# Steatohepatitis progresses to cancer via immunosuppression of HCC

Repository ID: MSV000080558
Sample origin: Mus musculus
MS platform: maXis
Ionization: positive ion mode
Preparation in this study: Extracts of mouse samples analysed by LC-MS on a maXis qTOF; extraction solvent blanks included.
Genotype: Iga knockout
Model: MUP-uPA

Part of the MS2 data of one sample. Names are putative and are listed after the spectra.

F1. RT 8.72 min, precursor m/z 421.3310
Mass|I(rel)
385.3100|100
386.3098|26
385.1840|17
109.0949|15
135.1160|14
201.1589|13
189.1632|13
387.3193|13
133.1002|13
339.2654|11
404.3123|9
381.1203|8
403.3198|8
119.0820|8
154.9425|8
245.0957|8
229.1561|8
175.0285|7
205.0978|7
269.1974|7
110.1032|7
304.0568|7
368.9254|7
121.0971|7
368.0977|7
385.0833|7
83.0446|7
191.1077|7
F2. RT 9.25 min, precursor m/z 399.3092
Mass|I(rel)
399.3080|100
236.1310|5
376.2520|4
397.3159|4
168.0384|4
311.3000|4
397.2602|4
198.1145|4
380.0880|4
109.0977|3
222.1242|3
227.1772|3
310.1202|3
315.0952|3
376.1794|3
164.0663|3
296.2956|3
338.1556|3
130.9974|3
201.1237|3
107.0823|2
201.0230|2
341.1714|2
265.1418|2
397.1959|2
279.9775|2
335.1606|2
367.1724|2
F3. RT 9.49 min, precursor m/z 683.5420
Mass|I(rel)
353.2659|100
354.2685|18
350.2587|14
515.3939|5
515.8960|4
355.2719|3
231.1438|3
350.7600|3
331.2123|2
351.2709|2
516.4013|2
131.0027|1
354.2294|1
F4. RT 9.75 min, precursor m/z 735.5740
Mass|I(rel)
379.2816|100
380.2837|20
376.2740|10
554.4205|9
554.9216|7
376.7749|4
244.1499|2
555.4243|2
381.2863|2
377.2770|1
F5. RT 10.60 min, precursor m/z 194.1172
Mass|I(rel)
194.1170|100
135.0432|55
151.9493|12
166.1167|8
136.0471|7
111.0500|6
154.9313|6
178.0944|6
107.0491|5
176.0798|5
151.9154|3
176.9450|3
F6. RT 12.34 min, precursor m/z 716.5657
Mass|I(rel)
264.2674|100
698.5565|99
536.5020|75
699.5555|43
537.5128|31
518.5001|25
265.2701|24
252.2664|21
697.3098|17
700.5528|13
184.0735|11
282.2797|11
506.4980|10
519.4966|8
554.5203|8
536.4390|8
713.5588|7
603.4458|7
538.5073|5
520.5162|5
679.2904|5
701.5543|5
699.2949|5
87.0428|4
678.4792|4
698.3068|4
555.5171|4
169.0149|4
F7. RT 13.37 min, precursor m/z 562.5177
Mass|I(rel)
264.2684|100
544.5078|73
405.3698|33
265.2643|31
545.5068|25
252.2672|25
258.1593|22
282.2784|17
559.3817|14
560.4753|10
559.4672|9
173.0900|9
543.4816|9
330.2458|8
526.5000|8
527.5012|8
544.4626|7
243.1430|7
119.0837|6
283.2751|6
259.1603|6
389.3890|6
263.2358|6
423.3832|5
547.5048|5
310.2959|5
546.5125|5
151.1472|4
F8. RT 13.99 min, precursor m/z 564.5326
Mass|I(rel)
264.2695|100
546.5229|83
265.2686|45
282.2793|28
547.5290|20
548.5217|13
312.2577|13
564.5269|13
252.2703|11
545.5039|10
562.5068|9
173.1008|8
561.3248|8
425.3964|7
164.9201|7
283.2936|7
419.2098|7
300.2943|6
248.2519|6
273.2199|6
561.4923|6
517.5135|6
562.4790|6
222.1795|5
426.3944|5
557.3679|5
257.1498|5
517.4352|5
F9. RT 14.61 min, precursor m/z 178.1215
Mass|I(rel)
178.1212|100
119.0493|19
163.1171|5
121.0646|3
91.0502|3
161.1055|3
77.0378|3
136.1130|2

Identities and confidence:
F1 (421.3310): Composition C26H45O4+; not identified further.
Annotated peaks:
- 133.1002 C10H13+
- 135.1160 C10H15+
- 189.1632 C14H21+
- 191.1077 C12H15O2+
- 385.3100 C26H41O2+ loss of 2 H2O
- 403.3198 C26H43O3+ loss of H2O
Chance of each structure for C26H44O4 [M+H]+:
- CCOC(=O)CCC(C)C1CCC2C3CCC4CC(O)CCC4(C)C3CC(O)C12C, p=10%
- Obeticholic acid, CCC1C(O)C2C3CCC(C(C)CCC(=O)O)C3(C)CCC2C2(C)CCC(O)CC12, p=8%
- COC(=O)CCC(C)C1CCC2C3C(CCC12C)C1(C)CCC(O)CC1CC3(C)O, p=7%
- CCOC(=O)CCC(C)C1CCC2C3CC(O)C4CC(O)CCC4(C)C3CCC12C, p=6%
- CCOC(=O)CCC(C)C1CCC2C3C(O)CC4CC(O)CCC4(C)C3CCC12C, p=5%
- something else, p=64%
F2 (399.3092): No confident match or formula.
F3 (683.5420): Composition C38H76NaO8+; not identified further.
F4 (735.5740): Composition C42H80NaO8+; not identified further. Class: Glycerolipids.
F5 (194.1172): Composition C11H16NO2+; not identified further.
Annotated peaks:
- 107.0491 C7H7O+ loss of C4H9NO
- 135.0432 C8H7O2+ loss of C3H9N
- 194.1170 precursor
F6 (716.5657): C40H78NO9+; most likely C40H77NO9 as [M+H]+. No structure assigned. Class: Sphingolipids.
Annotated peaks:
- 184.0735 C9H12O4+•
- 264.2674 C18H34N+
- 282.2797 C18H36NO+
- 536.5020 C34H66NO3+ loss of C6H12O6
- 603.4458 C33H63O9+ loss of C7H15N
- 698.5565 C40H76NO8+ loss of H2O
F7 (562.5177): Cer 18:1;O2/18:2, C36H67NO3, [M+H]+; ceramide by its class-specific fragments.
Annotated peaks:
- 151.1472 C11H19+
- 252.2672 C17H34N+
- 263.2358 C18H31O+
- 264.2684 C18H34N+
- 282.2784 C18H36NO+
- 405.3698 C27H49O2+ loss of C9H19NO
- 423.3832 C27H51O3+ loss of C9H17N
- 526.5000 C36H64NO+ loss of 2 H2O
- 544.5078 C36H66NO2+ loss of H2O
F8 (564.5326): Fragments are those of a ceramide. Mass fits Cer 18:1;O2/18:1, C36H69NO3, as [M+H]+.
Annotated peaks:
- 264.2695 C18H34N+
- 273.2199 C19H29O+
- 282.2793 C18H36NO+
- 425.3964 C27H53O3+ loss of C9H17N
- 426.3944 C26H52NO3+ loss of C10H18
- 546.5229 C36H68NO2+ loss of H2O
F9 (178.1215): C11H16NO+; most likely C11H15NO as [M+H]+. No structure assigned.
Annotated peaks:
- 77.0378 C6H5+ loss of C5H11NO
- 119.0493 C8H7O+ loss of C3H9N
- 121.0646 C8H9O+ loss of C3H7N
- 136.1130 C9H14N+ loss of C2H2O
- 178.1212 precursor
